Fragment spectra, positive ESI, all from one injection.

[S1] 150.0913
150.0919 = 1000 <precursor>
93.0570 = 875
106.0627 = 193
134.0633 = 150
94.0596 = 123
106.0925 = 114
92.0501 = 89 <C6H6N+>
134.0932 = 83
65.8906 = 53
Call: Ion C9H12NO+, likely [M+H]+ of C9H11NO; structure open. Class: Pyridines and derivatives. (p = 0.96). Retention time: 25 s.
Possible structures for C9H11NO [M+H]+ (probability): 2-[(2-methyloxiran-2-yl)methyl]pyridine, CC1(Cc2ccccn2)CO1 0.12; 2-propylpyridine-4-carbaldehyde, CCCc1cc(C=O)ccn1 0.07; 4`-Methylacetanilide, CC(=O)Nc1ccc(C)cc1 0.03; something else 0.78

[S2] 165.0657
109.0752 = 1000 <C6H9N2+>
119.0605 = 761 <C7H7N2+>
92.0493 = 252 <C6H6N+>
108.0667 = 170
50.0431 = 125
93.0518 = 110
107.0657 = 97
137.0733 = 91
110.0930 = 86
Call: Ion C8H9N2O2+, likely [M+H]+ of C8H8N2O2; structure open. (p = 0.95). Retention time: 83 s.
Possible structures for C8H8N2O2 [M+H]+ (probability): N-(2-formamidophenyl)formamide, O=CNc1ccccc1NC=O 0.30; Nc1ccccc1NC(=O)C=O (in silico) 0.07; 3-hydroxy-3,4-dihydro-1H-quinoxalin-2-one, O=C1Nc2ccccc2NC1O 0.03; something else 0.60

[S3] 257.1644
257.1668 = 1000 <precursor>
131.0605 = 829 <C8H7N2+>
132.0678 = 709
199.1228 = 349 <C13H15N2+>
145.0743 = 290 <C9H9N2+>
187.1242 = 250 <C12H15N2+>
133.0752 = 183 <C8H9N2+>
215.1562 = 128 <C14H19N2+>
200.1248 = 112
171.0913 = 109 <C11H11N2+>
Call: The ion is C16H21N2O+. Class: Benzimidazoles. (p = 1.00). Retention time: 198 s.

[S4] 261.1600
243.1508 = 1000 <C15H19N2O+>
215.1561 = 455 <C14H19N2+>
132.0688 = 417
261.1606 = 319 <precursor>
145.0768 = 185 <C9H9N2+>
244.1544 = 127
131.0605 = 89 <C8H7N2+>
133.0743 = 65
216.1583 = 60
146.0824 = 47
Call: Ion C15H21N2O2+, likely [M+H]+ of C15H20N2O2; structure open. (p = 1.00). Retention time: 205 s.
Possible structures for C15H20N2O2 [M+H]+ (probability): O=C(O)CCCCCCCc1nc2ccccc2[nH]1 (in silico) 0.21; something else 0.79

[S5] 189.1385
189.1397 = 1000 <precursor>
132.0688 = 931
131.0596 = 451 <C8H7N2+>
145.0777 = 232 <C9H9N2+>
119.0614 = 108 <C7H7N2+>
86.0608 = 68
133.0855 = 65
160.1108 = 56 <C11H14N+>
171.0273 = 55
146.0248 = 54
Call: Ion C12H17N2+, likely [M+H]+ of C12H16N2; structure open. (p = 0.94). Retention time: 205 s.
Possible structures for C12H16N2 [M+H]+ (probability): 2-pentyl-1H-benzimidazole, CCCCCc1nc2ccccc2[nH]1 0.30; 2-(3-methylbutyl)-1H-benzimidazole, CC(C)CCc1nc2ccccc2[nH]1 0.06; something else 0.64

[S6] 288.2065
271.1815 = 1000 <C17H23N2O+>
243.1859 = 334 <C16H23N2+>
288.2084 = 325 <precursor>
272.1852 = 146
132.0691 = 131
145.0769 = 129 <C9H9N2+>
244.1926 = 49
273.1846 = 46
146.0835 = 45
131.0613 = 44 <C8H7N2+>
Call: Ion C17H26N3O+, likely [M+H]+ of C17H25N3O; structure open. (p = 0.96). Retention time: 218 s.
Possible structures for C17H25N3O [M+H]+ (probability): NC(=O)CCCCCCCCCc1nc2ccccc2[nH]1 (in silico) 0.14; something else 0.86

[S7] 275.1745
243.1494 = 1000 <C15H19N2O+>
215.1552 = 411 <C14H19N2+>
132.0683 = 384
275.1782 = 378 <precursor>
244.1514 = 335
145.0746 = 207 <C9H9N2+>
157.0806 = 113
133.0751 = 87 <C8H9N2+>
146.0824 = 86
131.0629 = 72
Call: Ion C16H23N2O2+, likely [M+H]+ of C16H22N2O2; structure open. (p = 0.94). Retention time: 237 s.
Possible structures for C16H22N2O2 [M+H]+ (probability): COC(=O)CCCCCCCc1nc2ccccc2[nH]1 (in silico) 0.22; something else 0.78

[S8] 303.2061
285.1971 = 1000 <C18H25N2O+>
303.2058 = 542
257.1996 = 245 <C17H25N2+>
286.2032 = 238
132.0685 = 120
159.0924 = 117 <C10H11N2+>
242.0334 = 91
146.0838 = 86
287.1981 = 80
145.0789 = 71
Call: Ion C18H27N2O2+, likely [M+H]+ of C18H26N2O2; structure open. (p = 0.94). Retention time: 259 s.
Possible structures for C18H26N2O2 [M+H]+ (probability): O=C(O)CCCCCCCCCCc1nc2ccccc2[nH]1 (in silico) 0.22; something else 0.78

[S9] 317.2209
299.2143 = 1000 <C19H27N2O+>
317.2218 = 282 <precursor>
271.2185 = 195 <C18H27N2+>
300.2177 = 150
145.0774 = 124 <C9H9N2+>
132.0701 = 106
131.0637 = 84
187.1197 = 82
272.2189 = 76
248.2882 = 56
Call: Ion C19H29N2O2+, likely [M+H]+ of C19H28N2O2; structure open. (p = 0.94). Retention time: 278 s.
Possible structures for C19H28N2O2 [M+H]+ (probability): O=C(O)CCCCCCCCCCCc1nc2ccccc2[nH]1 (in silico) 0.22; something else 0.78

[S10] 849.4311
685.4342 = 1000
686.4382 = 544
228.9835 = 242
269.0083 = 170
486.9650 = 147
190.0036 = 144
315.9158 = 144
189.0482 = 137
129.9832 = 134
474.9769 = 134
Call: Unknown. Retention time: 540 s.

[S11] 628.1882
355.0724 = 1000 <C8H19O15+>
223.0652 = 485
299.0651 = 413
356.0722 = 403
281.0548 = 355
267.0029 = 325
285.0129 = 234
371.1063 = 228
341.0179 = 224
357.0711 = 219
Call: Formula only (level 4): ion C27H34NO16+; adduct uncertain. Retention time: 588 s.

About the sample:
MS platform: impact
Extract: carbon solid-phase filter
Material: sea surface water
Method: injection 20 uL
Project: CAICE CARB C18 Aerosol Headspace Samples Maxis Impact LCMS Runs
